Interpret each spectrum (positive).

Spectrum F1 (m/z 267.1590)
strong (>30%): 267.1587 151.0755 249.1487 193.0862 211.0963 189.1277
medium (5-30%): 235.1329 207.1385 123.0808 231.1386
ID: The ion is C15H23O4+. Estimated probability 1.00. Elutes at 510 s.
Peak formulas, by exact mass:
- 123.0808 C8H11O+ (C7H12O3 lost)
- 151.0755 C9H11O2+ (C6H12O2 lost)
- 189.1277 C13H17O+ (C2H6O3 lost)
- 193.0862 C11H13O3+ (C4H10O lost)
- 207.1385 C13H19O2+ (C2H4O2 lost)
- 211.0963 C11H15O4+ (C4H8 lost)
- 231.1386 C15H19O2+ (2 H2O lost)
- 235.1329 C14H19O3+ (CH4O lost)
- 249.1487 C15H21O3+ (H2O lost)
- 267.1587 precursor

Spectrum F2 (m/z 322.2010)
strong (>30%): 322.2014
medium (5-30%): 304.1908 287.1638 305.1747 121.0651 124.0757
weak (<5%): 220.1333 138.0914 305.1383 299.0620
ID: The ion is C18H28NO4+. Estimated probability 1.00. Elutes at 521 s.
Peak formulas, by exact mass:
- 121.0651 C8H9O+
- 124.0757 C7H10NO+ (C11H18O3 lost)
- 138.0914 C8H12NO+ (C10H16O3 lost)
- 220.1333 C13H18NO2+ (C5H10O2 lost)
- 304.1908 C18H26NO3+ (H2O lost)
- 305.1747 C18H25O4+ (NH3 lost)
- 322.2014 precursor

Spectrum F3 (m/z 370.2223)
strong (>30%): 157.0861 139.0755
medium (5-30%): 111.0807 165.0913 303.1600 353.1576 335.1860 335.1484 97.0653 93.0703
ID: Likely formula C19H28O6 ([M+NH4]+, ion C19H32NO6+). Estimated probability 0.98. Elutes at 523 s.
Peak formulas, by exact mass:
- 93.0703 C7H9+
- 97.0653 C6H9O+
- 111.0807 C7H11O+
- 139.0755 C8H11O2+
- 157.0861 C8H13O3+
- 165.0913 C10H13O2+
- 303.1600 C18H23O4+ (CH9NO2 lost)
- 335.1860 C19H27O5+ (H2O + NH3 lost)

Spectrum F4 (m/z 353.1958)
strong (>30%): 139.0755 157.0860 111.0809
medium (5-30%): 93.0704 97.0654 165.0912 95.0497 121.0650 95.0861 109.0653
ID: Likely formula C19H28O6 ([M+H]+, ion C19H29O6+). Estimated probability 0.94. Elutes at 523 s.
Peak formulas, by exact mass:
- 93.0704 C7H9+
- 95.0497 C6H7O+
- 95.0861 C7H11+
- 97.0654 C6H9O+
- 109.0653 C7H9O+
- 111.0809 C7H11O+
- 121.0650 C8H9O+
- 139.0755 C8H11O2+
- 157.0860 C8H13O3+ (C11H16O3 lost)
- 165.0912 C10H13O2+ (C9H16O4 lost)

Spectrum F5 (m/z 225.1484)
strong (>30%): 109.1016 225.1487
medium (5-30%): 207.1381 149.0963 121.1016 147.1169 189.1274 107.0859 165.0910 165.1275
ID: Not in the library, but it fragments like 7-methylidene-10-oxo-4-propan-2-ylundec-5-enoic acid (C=C(C=CC(CCC(=O)O)C(C)C)CCC(C)=O) offset by -28.0313 = -C2H4. Formula C13H20O3, [M+H]+. Treat the relationship as a lead only. Elutes at 524 s.
Peak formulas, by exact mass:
- 107.0859 C8H11+ (C5H10O3 lost)
- 109.1016 C8H13+ (C5H8O3 lost)
- 147.1169 C11H15+ (C2H6O3 lost)
- 149.0963 C10H13O+ (C3H8O2 lost)
- 165.0910 C10H13O2+ (C3H8O lost)
- 165.1275 C11H17O+ (C2H4O2 lost)
- 189.1274 C13H17O+ (2 H2O lost)
- 207.1381 C13H19O2+ (H2O lost)
- 225.1487 precursor

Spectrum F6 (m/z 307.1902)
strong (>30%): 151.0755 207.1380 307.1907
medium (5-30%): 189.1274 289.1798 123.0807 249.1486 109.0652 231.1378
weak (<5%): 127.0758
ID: The ion is C18H27O4+. Estimated probability 1.00. Elutes at 524 s.
Peak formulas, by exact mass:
- 109.0652 C7H9O+ (C11H18O3 lost)
- 123.0807 C8H11O+ (C10H16O3 lost)
- 127.0758 C7H11O2+ (C11H16O2 lost)
- 151.0755 C9H11O2+ (C9H16O2 lost)
- 189.1274 C13H17O+ (C5H10O3 lost)
- 207.1380 C13H19O2+ (C5H8O2 lost)
- 231.1378 C15H19O2+ (C3H8O2 lost)
- 249.1486 C15H21O3+ (C3H6O lost)
- 289.1798 C18H25O3+ (H2O lost)
- 307.1907 precursor

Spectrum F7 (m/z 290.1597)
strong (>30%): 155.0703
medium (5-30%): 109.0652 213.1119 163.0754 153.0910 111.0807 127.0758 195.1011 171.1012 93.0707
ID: Likely formula C13H20O6 ([M+NH4]+, ion C13H24NO6+). Estimated probability 0.95. Elutes at 525 s.
Peak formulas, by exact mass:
- 93.0707 C7H9+ (C6H15NO6 lost)
- 109.0652 C7H9O+ (C6H15NO5 lost)
- 111.0807 C7H11O+ (C6H13NO5 lost)
- 127.0758 C7H11O2+ (C6H13NO4 lost)
- 153.0910 C9H13O2+ (C4H11NO4 lost)
- 155.0703 C8H11O3+ (C5H13NO3 lost)
- 163.0754 C10H11O2+ (C3H13NO4 lost)
- 171.1012 C9H15O3+ (C4H9NO3 lost)
- 213.1119 C11H17O4+ (C2H7NO2 lost)

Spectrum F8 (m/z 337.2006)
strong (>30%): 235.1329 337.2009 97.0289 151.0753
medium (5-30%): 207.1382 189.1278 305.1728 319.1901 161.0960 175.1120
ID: The ion is C19H29O5+. Estimated probability 1.00. Elutes at 529 s.
Peak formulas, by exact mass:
- 97.0289 C5H5O2+
- 151.0753 C9H11O2+ (C10H18O3 lost)
- 161.0960 C11H13O+ (C8H16O4 lost)
- 175.1120 C12H15O+ (C7H14O4 lost)
- 189.1278 C13H17O+ (C6H12O4 lost)
- 207.1382 C13H19O2+ (C6H10O3 lost)
- 235.1329 C14H19O3+ (C5H10O2 lost)
- 337.2009 precursor

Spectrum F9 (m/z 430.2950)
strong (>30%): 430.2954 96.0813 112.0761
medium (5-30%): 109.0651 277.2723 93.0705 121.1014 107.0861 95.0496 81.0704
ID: The ion is C26H40NO4+. Estimated probability 1.00. Elutes at 530 s.
Peak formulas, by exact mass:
- 81.0704 C6H9+
- 93.0705 C7H9+
- 95.0496 C6H7O+
- 96.0813 C6H10N+
- 107.0861 C8H11+
- 109.0651 C7H9O+
- 112.0761 C6H10NO+
- 430.2954 precursor

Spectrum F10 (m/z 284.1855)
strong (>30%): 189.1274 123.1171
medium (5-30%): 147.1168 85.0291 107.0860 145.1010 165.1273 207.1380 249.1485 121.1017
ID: The ion is C15H26NO4+. Estimated probability 1.00. Elutes at 531 s.
Peak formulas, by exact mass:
- 85.0291 C4H5O2+ (C11H21NO2 lost)
- 107.0860 C8H11+ (C7H15NO4 lost)
- 123.1171 C9H15+ (C6H11NO4 lost)
- 145.1010 C11H13+ (C4H13NO4 lost)
- 147.1168 C11H15+ (C4H11NO4 lost)
- 165.1273 C11H17O+ (C4H9NO3 lost)
- 189.1274 C13H17O+ (C2H9NO3 lost)
- 207.1380 C13H19O2+ (C2H7NO2 lost)
- 249.1485 C15H21O3+ (H2O + NH3 lost)

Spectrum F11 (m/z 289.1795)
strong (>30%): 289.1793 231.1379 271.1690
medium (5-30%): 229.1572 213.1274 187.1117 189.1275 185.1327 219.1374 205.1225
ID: The ion is C18H25O3+. Estimated probability 1.00. Elutes at 532 s.
Peak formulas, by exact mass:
- 185.1327 C14H17+ (C4H8O3 lost)
- 187.1117 C13H15O+ (C5H10O2 lost)
- 189.1275 C13H17O+ (C5H8O2 lost)
- 205.1225 C13H17O2+ (C5H8O lost)
- 213.1274 C15H17O+ (C3H8O2 lost)
- 231.1379 C15H19O2+ (C3H6O lost)
- 289.1793 precursor

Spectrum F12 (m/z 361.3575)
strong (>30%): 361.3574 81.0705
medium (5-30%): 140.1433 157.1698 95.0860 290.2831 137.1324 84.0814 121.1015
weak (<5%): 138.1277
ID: Likely formula C24H44N2 ([M+H]+, ion C24H45N2+). Estimated probability 0.97. Elutes at 534 s.
Ranked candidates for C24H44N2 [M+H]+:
- CC(C)=CCCC(C)=CCCC(C)=CCN(CC=C(C)C)CCCCN (in silico): 0.21
- something else: 0.79
Peak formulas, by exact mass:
- 81.0705 C6H9+
- 84.0814 C5H10N+
- 95.0860 C7H11+
- 137.1324 C10H17+
- 138.1277 C9H16N+
- 140.1433 C9H18N+
- 157.1698 C9H21N2+
- 361.3574 precursor

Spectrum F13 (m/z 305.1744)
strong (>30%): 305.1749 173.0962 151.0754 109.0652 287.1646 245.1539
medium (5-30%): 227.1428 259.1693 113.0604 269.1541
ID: The ion is C18H25O4+. Estimated probability 1.00. Elutes at 537 s.
Peak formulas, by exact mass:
- 109.0652 C7H9O+ (C11H16O3 lost)
- 113.0604 C6H9O2+ (C12H16O2 lost)
- 151.0754 C9H11O2+ (C9H14O2 lost)
- 173.0962 C12H13O+ (C6H12O3 lost)
- 227.1428 C16H19O+ (C2H6O3 lost)
- 245.1539 C16H21O2+ (C2H4O2 lost)
- 259.1693 C17H23O2+ (CH2O2 lost)
- 269.1541 C18H21O2+ (2 H2O lost)
- 287.1646 C18H23O3+ (H2O lost)
- 305.1749 precursor

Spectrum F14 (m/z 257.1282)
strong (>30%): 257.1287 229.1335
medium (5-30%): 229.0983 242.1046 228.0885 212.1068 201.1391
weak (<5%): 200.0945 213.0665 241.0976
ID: The ion is C15H17N2O2+. Estimated probability 1.00. Elutes at 540 s.
Peak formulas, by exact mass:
- 201.1391 C13H17N2+ (C2O2 lost)
- 212.1068 C14H14NO+ (CH3NO lost)
- 213.0665 C12H9N2O2+ (C3H8 lost)
- 229.0983 C13H13N2O2+ (C2H4 lost)
- 229.1335 C14H17N2O+ (CO lost)
- 241.0976 C14H13N2O2+ (CH4 lost)
- 257.1287 precursor

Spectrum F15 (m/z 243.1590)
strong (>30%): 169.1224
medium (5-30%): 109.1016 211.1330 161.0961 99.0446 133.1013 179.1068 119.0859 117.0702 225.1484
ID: Likely formula C13H22O4 ([M+H]+, ion C13H23O4+). Estimated probability 0.86. Elutes at 549 s.
Peak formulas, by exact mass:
- 99.0446 C5H7O2+ (C8H16O2 lost)
- 109.1016 C8H13+ (C5H10O4 lost)
- 117.0702 C9H9+ (C4H14O4 lost)
- 119.0859 C9H11+ (C4H12O4 lost)
- 133.1013 C10H13+ (C3H10O4 lost)
- 161.0961 C11H13O+ (C2H10O3 lost)
- 169.1224 C10H17O2+ (C3H6O2 lost)
- 179.1068 C11H15O2+ (C2H8O2 lost)
- 211.1330 C12H19O3+ (CH4O lost)
- 225.1484 C13H21O3+ (H2O lost)

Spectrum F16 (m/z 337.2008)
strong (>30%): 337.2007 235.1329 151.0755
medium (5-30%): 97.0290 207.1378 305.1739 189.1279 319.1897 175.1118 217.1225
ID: The ion is C19H29O5+. Estimated probability 1.00. Elutes at 550 s.
Peak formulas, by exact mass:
- 97.0290 C5H5O2+
- 151.0755 C9H11O2+ (C10H18O3 lost)
- 175.1118 C12H15O+ (C7H14O4 lost)
- 189.1279 C13H17O+ (C6H12O4 lost)
- 207.1378 C13H19O2+ (C6H10O3 lost)
- 217.1225 C14H17O2+ (C5H12O3 lost)
- 235.1329 C14H19O3+ (C5H10O2 lost)
- 337.2007 precursor

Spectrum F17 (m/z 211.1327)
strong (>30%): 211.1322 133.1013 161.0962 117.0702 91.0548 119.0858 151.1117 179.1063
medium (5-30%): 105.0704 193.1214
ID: The ion is C12H19O3+. Estimated probability 1.00. Elutes at 550 s.
Peak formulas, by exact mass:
- 91.0548 C7H7+ (C5H12O3 lost)
- 105.0704 C8H9+ (C4H10O3 lost)
- 117.0702 C9H9+ (C3H10O3 lost)
- 119.0858 C9H11+ (C3H8O3 lost)
- 133.1013 C10H13+ (C2H6O3 lost)
- 151.1117 C10H15O+ (C2H4O2 lost)
- 161.0962 C11H13O+ (CH6O2 lost)
- 179.1063 C11H15O2+ (CH4O lost)
- 211.1322 precursor

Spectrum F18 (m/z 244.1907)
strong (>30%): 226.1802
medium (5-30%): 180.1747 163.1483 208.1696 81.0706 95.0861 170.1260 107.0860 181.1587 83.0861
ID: Likely formula C13H25NO3 ([M+H]+, ion C13H26NO3+). Likely class: Fatty Acyls. Estimated probability 0.98. Elutes at 552 s.
Ranked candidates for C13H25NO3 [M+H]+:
- 13-amino-13-oxotridecanoic acid, NC(=O)CCCCCCCCCCCC(=O)O (in silico): 0.21
- something else: 0.79
Peak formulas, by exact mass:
- 81.0706 C6H9+ (C7H17NO3 lost)
- 83.0861 C6H11+ (C7H15NO3 lost)
- 95.0861 C7H11+ (C6H15NO3 lost)
- 107.0860 C8H11+ (C5H15NO3 lost)
- 163.1483 C12H19+ (CH7NO3 lost)
- 180.1747 C12H22N+ (CH2O2 + H2O lost)
- 181.1587 C12H21O+ (CH5NO2 lost)
- 208.1696 C13H22NO+ (2 H2O lost)
- 226.1802 C13H24NO2+ (H2O lost)

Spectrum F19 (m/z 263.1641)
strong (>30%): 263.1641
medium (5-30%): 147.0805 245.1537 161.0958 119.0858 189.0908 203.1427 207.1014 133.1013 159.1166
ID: The ion is C16H23O3+. Estimated probability 1.00. Elutes at 561 s.
Peak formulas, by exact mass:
- 119.0858 C9H11+ (C7H12O3 lost)
- 133.1013 C10H13+ (C6H10O3 lost)
- 147.0805 C10H11O+ (C6H12O2 lost)
- 159.1166 C12H15+ (C4H8O3 lost)
- 161.0958 C11H13O+ (C5H10O2 lost)
- 189.0908 C12H13O2+ (C4H10O lost)
- 207.1014 C12H15O3+ (C4H8 lost)
- 245.1537 C16H21O2+ (H2O lost)
- 263.1641 precursor

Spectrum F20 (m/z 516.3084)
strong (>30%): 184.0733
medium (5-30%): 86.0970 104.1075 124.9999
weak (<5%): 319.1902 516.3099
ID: LPC 18:4, C26H46NO7P, [M+H]+; lysophosphatidylcholine by its class-specific fragments. Elutes at 565 s.
Peak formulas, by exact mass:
- 86.0970 C5H12N+
- 104.1075 C5H14NO+
- 124.9999 C2H6O4P+
- 184.0733 C5H15NO4P+
- 516.3099 precursor

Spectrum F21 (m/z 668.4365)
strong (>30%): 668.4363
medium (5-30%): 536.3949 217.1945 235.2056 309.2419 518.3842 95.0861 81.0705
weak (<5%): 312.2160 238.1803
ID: The ion is C36H62NO10+. Estimated probability 0.99. Elutes at 579 s.
Peak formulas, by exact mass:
- 81.0705 C6H9+
- 95.0861 C7H11+
- 235.2056 C16H27O+
- 238.1803 C14H24NO2+
- 518.3842 C31H52NO5+ (C5H10O5 lost)
- 536.3949 C31H54NO6+ (C5H8O4 lost)
- 668.4363 precursor

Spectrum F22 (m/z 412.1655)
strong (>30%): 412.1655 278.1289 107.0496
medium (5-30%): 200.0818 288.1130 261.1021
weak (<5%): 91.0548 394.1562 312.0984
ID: Coelenteramide, C25H21N3O3, [M+H]+, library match (level 2). SMILES O=C(Cc1ccc(O)cc1)Nc1ncc(-c2ccc(O)cc2)nc1Cc1ccccc1. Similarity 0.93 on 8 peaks. Elutes at 591 s.
Peak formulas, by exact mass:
- 91.0548 C7H7+ benzyl/tropylium
- 107.0496 C7H7O+ hydroxybenzyl
- 200.0818 C11H10N3O+
- 278.1289 C17H16N3O+ (C8H6O2 lost)
- 288.1130 C18H14N3O+ (C7H8O2 lost)
- 394.1562 C25H20N3O2+ (H2O lost)
- 412.1655 precursor

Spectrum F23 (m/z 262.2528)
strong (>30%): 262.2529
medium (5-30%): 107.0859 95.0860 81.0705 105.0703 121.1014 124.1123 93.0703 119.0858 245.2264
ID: The ion is C18H32N+. Estimated probability 1.00. Elutes at 591 s.
Peak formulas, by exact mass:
- 81.0705 C6H9+ (C12H23N lost)
- 93.0703 C7H9+ (C11H23N lost)
- 95.0860 C7H11+ (C11H21N lost)
- 105.0703 C8H9+ (C10H23N lost)
- 107.0859 C8H11+ (C10H21N lost)
- 119.0858 C9H11+ (C9H21N lost)
- 124.1123 C8H14N+ (C10H18 lost)
- 245.2264 C18H29+ (NH3 lost)
- 262.2529 precursor

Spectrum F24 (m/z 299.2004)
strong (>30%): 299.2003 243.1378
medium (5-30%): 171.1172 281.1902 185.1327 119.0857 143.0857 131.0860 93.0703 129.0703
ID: The ion is C20H27O2+. Estimated probability 0.98. Elutes at 595 s.
Peak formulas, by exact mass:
- 93.0703 C7H9+
- 119.0857 C9H11+ (C11H16O2 lost)
- 129.0703 C10H9+ (C10H18O2 lost)
- 131.0860 C10H11+ (C10H16O2 lost)
- 143.0857 C11H11+ (C9H16O2 lost)
- 171.1172 C13H15+ (C7H12O2 lost)
- 185.1327 C14H17+ (C6H10O2 lost)
- 243.1378 C16H19O2+ (C4H8 lost)
- 281.1902 C20H25O+ (H2O lost)
- 299.2003 precursor

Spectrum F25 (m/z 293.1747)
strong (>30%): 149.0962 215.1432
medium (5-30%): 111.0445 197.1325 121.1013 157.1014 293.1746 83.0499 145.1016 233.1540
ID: The ion is C17H25O4+. Estimated probability 0.99. Elutes at 603 s.
Peak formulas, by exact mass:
- 83.0499 C5H7O+
- 111.0445 C6H7O2+ (C11H18O2 lost)
- 145.1016 C11H13+ (C6H12O4 lost)
- 149.0962 C10H13O+ (C7H12O3 lost)
- 157.1014 C12H13+ (C5H12O4 lost)
- 197.1325 C15H17+ (C2H8O4 lost)
- 215.1432 C15H19O+ (C2H6O3 lost)
- 233.1540 C15H21O2+ (C2H4O2 lost)
- 293.1746 precursor

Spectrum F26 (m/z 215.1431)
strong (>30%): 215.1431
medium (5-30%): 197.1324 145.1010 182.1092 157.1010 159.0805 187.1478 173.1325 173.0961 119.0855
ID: The ion is C15H19O+. Estimated probability 1.00. Elutes at 604 s.
Peak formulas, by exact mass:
- 119.0855 C9H11+ (C6H8O lost)
- 145.1010 C11H13+ (C4H6O lost)
- 157.1010 C12H13+ (C3H6O lost)
- 159.0805 C11H11O+ (C4H8 lost)
- 173.0961 C12H13O+ (C3H6 lost)
- 173.1325 C13H17+ (C2H2O lost)
- 182.1092 C14H14+•
- 187.1478 C14H19+ (CO lost)
- 197.1324 C15H17+ (H2O lost)
- 215.1431 precursor

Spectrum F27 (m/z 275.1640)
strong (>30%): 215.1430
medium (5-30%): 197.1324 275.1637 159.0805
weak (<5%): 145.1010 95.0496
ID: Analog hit: Arglabin | C=C1C(=O)OC2C1CCC1(C)OC13CC=C(C)C23 | [M+H]+ | delta +28.0313 | +C2H4. Ion C17H23O3+, neutral C17H22O3. The formula is firmer than the structure. Elutes at 605 s.
Peak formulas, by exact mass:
- 145.1010 C11H13+ (C6H10O3 lost)
- 159.0805 C11H11O+ (C6H12O2 lost)
- 197.1324 C15H17+ (C2H6O3 lost)
- 215.1430 C15H19O+ (C2H4O2 lost)
- 275.1637 precursor

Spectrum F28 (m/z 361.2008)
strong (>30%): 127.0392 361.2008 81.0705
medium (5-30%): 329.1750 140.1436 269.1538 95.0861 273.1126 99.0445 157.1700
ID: The ion is C21H29O5+. Estimated probability 0.99. Elutes at 619 s.
Peak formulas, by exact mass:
- 81.0705 C6H9+
- 95.0861 C7H11+
- 99.0445 C5H7O2+
- 127.0392 C6H7O3+
- 269.1538 C18H21O2+ (C3H8O3 lost)
- 273.1126 C16H17O4+ (C5H12O lost)
- 329.1750 C20H25O4+ (CH4O lost)
- 361.2008 precursor

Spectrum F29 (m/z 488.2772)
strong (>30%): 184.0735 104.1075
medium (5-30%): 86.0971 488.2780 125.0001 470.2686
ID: Lipid: LPC 16:4 (C24H42NO7P, [M+H]+). Elutes at 628 s.
Peak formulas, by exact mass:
- 86.0971 C5H12N+
- 104.1075 C5H14NO+
- 125.0001 C2H6O4P+
- 184.0735 C5H15NO4P+
- 470.2686 C24H41NO6P+ (H2O lost)
- 488.2780 precursor

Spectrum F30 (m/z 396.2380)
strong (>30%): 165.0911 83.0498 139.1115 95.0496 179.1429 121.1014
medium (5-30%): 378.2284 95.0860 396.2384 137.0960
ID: The ion is C21H34NO6+. Estimated probability 1.00. Elutes at 632 s.
Peak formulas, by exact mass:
- 83.0498 C5H7O+
- 95.0496 C6H7O+
- 95.0860 C7H11+
- 137.0960 C9H13O+
- 139.1115 C9H15O+
- 165.0911 C10H13O2+
- 179.1429 C12H19O+
- 378.2284 C21H32NO5+ (H2O lost)
- 396.2384 precursor

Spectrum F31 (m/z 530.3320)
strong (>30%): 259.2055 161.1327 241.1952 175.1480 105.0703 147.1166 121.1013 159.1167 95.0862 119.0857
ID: Likely formula C27H44O9 ([M+NH4]+, ion C27H48NO9+). Estimated probability 0.97. Elutes at 632 s.
Peak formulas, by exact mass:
- 95.0862 C7H11+
- 105.0703 C8H9+
- 119.0857 C9H11+
- 147.1166 C11H15+
- 159.1167 C12H15+
- 161.1327 C12H17+
- 175.1480 C13H19+
- 241.1952 C18H25+
- 259.2055 C18H27O+

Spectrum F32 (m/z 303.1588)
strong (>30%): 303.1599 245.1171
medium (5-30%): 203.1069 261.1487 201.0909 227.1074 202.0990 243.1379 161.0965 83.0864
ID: The ion is C18H23O4+. Estimated probability 1.00. Elutes at 633 s.
Peak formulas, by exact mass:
- 83.0864 C6H11+
- 161.0965 C11H13O+ (C7H10O3 lost)
- 201.0909 C13H13O2+ (C5H10O2 lost)
- 202.0990 C13H14O2+•
- 203.1069 C13H15O2+ (C5H8O2 lost)
- 227.1074 C15H15O2+ (C3H8O2 lost)
- 243.1379 C16H19O2+ (C2H4O2 lost)
- 245.1171 C15H17O3+ (C3H6O lost)
- 261.1487 C16H21O3+ (C2H2O lost)
- 303.1599 precursor

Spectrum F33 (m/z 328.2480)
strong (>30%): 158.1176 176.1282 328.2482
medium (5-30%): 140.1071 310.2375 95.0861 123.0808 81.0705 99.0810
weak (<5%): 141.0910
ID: C18H33NO4, [M+H]+: CC(C)CC1NC(=O)CCCCCCCC(C)OC(=O)CC1O or an isomer (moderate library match). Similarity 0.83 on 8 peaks. Elutes at 646 s.
Peak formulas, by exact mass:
- 123.0808 C8H11O+
- 140.1071 C8H14NO+ (C10H20O3 lost)
- 158.1176 C8H16NO2+ (C10H18O2 lost)
- 176.1282 C8H18NO3+ (C10H16O lost)
- 328.2482 precursor

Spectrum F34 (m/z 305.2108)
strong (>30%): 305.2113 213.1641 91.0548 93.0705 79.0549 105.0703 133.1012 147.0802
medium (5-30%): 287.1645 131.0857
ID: Level 3: related to the [M+H]+ ion of Normethandrone, CC1(O)CCC2C3CCC4=CC(=O)CCC4C3CCC21C, with +O (+15.9949 Da). So [M+H]+ of C19H28O3. Treat the relationship as a lead only. Elutes at 653 s.
Peak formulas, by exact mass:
- 79.0549 C6H7+
- 91.0548 C7H7+
- 93.0705 C7H9+
- 105.0703 C8H9+
- 131.0857 C10H11+ (C9H18O3 lost)
- 133.1012 C10H13+ (C9H16O3 lost)
- 147.0802 C10H11O+ (C9H18O2 lost)
- 213.1641 C16H21+ (C3H8O3 lost)
- 305.2113 precursor

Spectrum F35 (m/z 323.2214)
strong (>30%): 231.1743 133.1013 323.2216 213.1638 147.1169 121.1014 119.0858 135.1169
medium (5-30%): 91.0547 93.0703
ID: The ion is C19H31O4+. Estimated probability 1.00. Elutes at 654 s.
Peak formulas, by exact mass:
- 91.0547 C7H7+
- 93.0703 C7H9+
- 119.0858 C9H11+
- 133.1013 C10H13+ (C9H18O4 lost)
- 135.1169 C10H15+ (C9H16O4 lost)
- 147.1169 C11H15+ (C8H16O4 lost)
- 213.1638 C16H21+ (C3H10O4 lost)
- 231.1743 C16H23O+ (C3H8O3 lost)
- 323.2216 precursor

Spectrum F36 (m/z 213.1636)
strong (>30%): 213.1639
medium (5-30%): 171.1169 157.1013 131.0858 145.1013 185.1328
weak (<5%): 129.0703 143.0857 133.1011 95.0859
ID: The ion is C16H21+. Estimated probability 1.00. Elutes at 655 s.
Peak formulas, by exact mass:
- 95.0859 C7H11+ (C9H10 lost)
- 129.0703 C10H9+ (C6H12 lost)
- 131.0858 C10H11+ (C6H10 lost)
- 133.1011 C10H13+ (C6H8 lost)
- 143.0857 C11H11+ (C5H10 lost)
- 145.1013 C11H13+ (C5H8 lost)
- 157.1013 C12H13+ (C4H8 lost)
- 171.1169 C13H15+ (C3H6 lost)
- 185.1328 C14H17+ (C2H4 lost)
- 213.1639 precursor

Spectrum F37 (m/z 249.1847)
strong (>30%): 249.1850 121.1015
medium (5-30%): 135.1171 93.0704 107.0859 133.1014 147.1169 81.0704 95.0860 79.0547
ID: The ion is C16H25O2+. Estimated probability 1.00. Elutes at 655 s.
Peak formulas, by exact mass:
- 79.0547 C6H7+ (C10H18O2 lost)
- 81.0704 C6H9+ (C10H16O2 lost)
- 93.0704 C7H9+ (C9H16O2 lost)
- 95.0860 C7H11+ (C9H14O2 lost)
- 107.0859 C8H11+ (C8H14O2 lost)
- 133.1014 C10H13+ (C6H12O2 lost)
- 135.1171 C10H15+ (C6H10O2 lost)
- 147.1169 C11H15+ (C5H10O2 lost)
- 249.1850 precursor

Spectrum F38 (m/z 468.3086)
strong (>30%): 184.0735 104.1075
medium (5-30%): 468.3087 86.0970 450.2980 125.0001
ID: Lipid: LPC 14:0 (C22H46NO7P, [M+H]+). Elutes at 657 s.
Peak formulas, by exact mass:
- 86.0970 C5H12N+
- 104.1075 C5H14NO+
- 125.0001 C2H6O4P+
- 184.0735 C5H15NO4P+
- 450.2980 C22H45NO6P+ (H2O lost)
- 468.3087 precursor

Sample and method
Source given for the study: environmental samples
Mass spectrometer: Q Exactive
Preparation in this study: Solid-phase extracted (PPL) seawater DOM; native spray infusion with or without metal mix (Fe) addition; Q Exactive.
Treatment: no metal added
Material: surface seawater DOM (PPL extract)
Method: native electrospray, Q Exactive
Setting: California Current Ecosystem surface seawater
Data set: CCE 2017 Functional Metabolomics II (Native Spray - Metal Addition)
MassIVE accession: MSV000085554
